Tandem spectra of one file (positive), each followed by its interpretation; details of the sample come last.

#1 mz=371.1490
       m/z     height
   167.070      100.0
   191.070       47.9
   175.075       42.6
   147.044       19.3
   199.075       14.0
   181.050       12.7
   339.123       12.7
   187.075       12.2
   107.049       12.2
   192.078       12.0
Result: Ion formula C21H23O6+; adduct and structure open. Confidence 0.99. tR 214 s.
Peak assignments: 107.049: C7H7O+; 147.044: C9H7O2+; 167.070: C9H11O3+; 175.075: C11H11O2+ loss of C10H12O4; 181.050: C9H9O4+ loss of C12H14O2; 187.075: C12H11O2+ loss of C9H12O4; 191.070: C11H11O3+ loss of C10H12O3; 192.078: C11H12O3+•; 199.075: C13H11O2+ loss of C8H12O4; 339.123: C20H19O5+ loss of CH4O

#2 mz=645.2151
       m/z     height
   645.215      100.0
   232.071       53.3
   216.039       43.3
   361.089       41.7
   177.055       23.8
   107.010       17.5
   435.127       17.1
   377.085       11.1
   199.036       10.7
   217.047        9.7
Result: C30H38NaO14+; most likely C30H38O14 as [M+Na]+. No structure assigned. Confidence 1.00. tR 215 s.
Peak assignments: 107.010: C4H4NaO2+; 177.055: C10H9O3+; 199.036: C10H8NaO3+; 216.039: C10H9NaO4+•; 217.047: C10H10NaO4+; 232.071: C11H13NaO4+•; 361.089: C16H18NaO8+; 377.085: C16H18NaO9+; 435.127: C19H24NaO10+; 645.215: precursor

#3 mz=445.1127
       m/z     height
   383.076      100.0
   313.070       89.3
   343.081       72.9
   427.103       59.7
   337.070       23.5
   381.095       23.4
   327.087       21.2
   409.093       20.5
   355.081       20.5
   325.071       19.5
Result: Ion formula C22H21O10+; adduct and structure open. Likely class: Flavonoids. Confidence 1.00. tR 217 s.
Peak assignments: 313.070: C17H13O6+ loss of C5H8O4; 325.071: C18H13O6+ loss of C4H8O4; 327.087: C18H15O6+ loss of C4H6O4; 337.070: C19H13O6+ loss of C3H8O4; 343.081: C18H15O7+ loss of C4H6O3; 355.081: C19H15O7+ loss of C3H6O3; 381.095: C21H17O7+ loss of CH2O2 + H2O; 383.076: C20H15O8+ loss of C2H6O2; 409.093: C22H17O8+ loss of 2 H2O; 427.103: C22H19O9+ loss of H2O

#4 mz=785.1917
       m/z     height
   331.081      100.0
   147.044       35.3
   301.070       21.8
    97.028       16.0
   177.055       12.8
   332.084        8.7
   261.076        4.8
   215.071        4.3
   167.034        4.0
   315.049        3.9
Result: C37H37O19+; most likely C37H36O19 as [M+H]+. No structure assigned. Likely class: Flavonoids. Confidence 0.91. tR 220 s.
Peak assignments: 97.028: C5H5O2+; 147.044: C9H7O2+; 177.055: C10H9O3+; 215.071: C13H11O3+; 261.076: C14H13O5+; 301.070: C16H13O6+; 331.081: C17H15O7+

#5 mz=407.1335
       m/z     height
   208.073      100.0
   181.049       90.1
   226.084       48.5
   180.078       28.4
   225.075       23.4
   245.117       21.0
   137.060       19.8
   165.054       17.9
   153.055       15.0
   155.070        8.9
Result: C20H23O9+; most likely C20H22O9 as [M+H]+. No structure assigned. Confidence 0.95. tR 221 s.
Ranked candidates for C20H22O9 [M+H]+: COc1cc(C(=O)C(CO)Oc2c(OC)cc(C=O)cc2OC)cc(OC)c1O (in silico) (0.13); not listed (0.87)
Peak assignments: 137.060: C8H9O2+; 153.055: C8H9O3+; 155.070: C8H11O3+; 165.054: C9H9O3+; 180.078: C10H12O3+•; 181.049: C9H9O4+; 208.073: C11H12O4+•; 225.075: C11H13O5+ loss of C9H10O4; 226.084: C11H14O5+•; 245.117: C15H17O3+ loss of C5H6O6

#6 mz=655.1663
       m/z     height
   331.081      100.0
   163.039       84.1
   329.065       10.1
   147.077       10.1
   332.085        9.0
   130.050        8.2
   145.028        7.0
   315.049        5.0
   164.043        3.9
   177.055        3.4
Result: Ion formula C32H31O15+; adduct and structure open. Likely class: Flavonoids. Confidence 0.96. tR 227 s.
Peak assignments: 145.028: C9H5O2+; 163.039: C9H7O3+; 315.049: C16H11O7+; 329.065: C17H13O7+; 331.081: C17H15O7+

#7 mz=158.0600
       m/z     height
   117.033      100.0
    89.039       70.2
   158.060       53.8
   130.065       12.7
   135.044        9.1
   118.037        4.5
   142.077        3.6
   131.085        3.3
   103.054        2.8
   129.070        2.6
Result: Ion formula probably C10H8NO+. Confidence 0.53. tR 227 s.
Peak assignments: 89.039: C7H5+ loss of C3H3NO; 117.033: C8H5O+ loss of C2H3N; 130.065: C9H8N+ loss of CO; 158.060: precursor

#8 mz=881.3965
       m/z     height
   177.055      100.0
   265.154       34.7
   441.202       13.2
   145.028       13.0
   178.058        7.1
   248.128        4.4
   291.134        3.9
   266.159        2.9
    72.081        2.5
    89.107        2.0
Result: Ion formula C48H57N4O12+; adduct and structure open. Likely class: Cinnamic acids and derivatives. Confidence 0.97. tR 228 s.
Ranked candidates for C24H28N2O6 [2M+H]+: Diferuloyl putrescine, COc1cc(C=CC(=O)NCCCCNC(=O)C=Cc2ccc(O)c(OC)c2)ccc1O (0.30); not listed (0.70)
Peak assignments: 145.028: C9H5O2+; 177.055: C10H9O3+; 248.128: C14H18NO3+; 265.154: C14H21N2O3+; 441.202: C24H29N2O6+

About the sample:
Source given for the study: C57BL/6N
Acquired on: Q Exactive
Study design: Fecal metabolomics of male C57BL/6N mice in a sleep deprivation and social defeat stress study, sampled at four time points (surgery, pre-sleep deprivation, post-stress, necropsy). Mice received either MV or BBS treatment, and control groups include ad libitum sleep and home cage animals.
Extract: methanol-water (1:1)
Method: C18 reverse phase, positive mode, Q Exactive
Material: rodent bedding
Latitude and longitude as deposited: 42.06 N, 87.67 W
Time: pre sleep deprivation
Data set: ONR Primary - Stool
Accession: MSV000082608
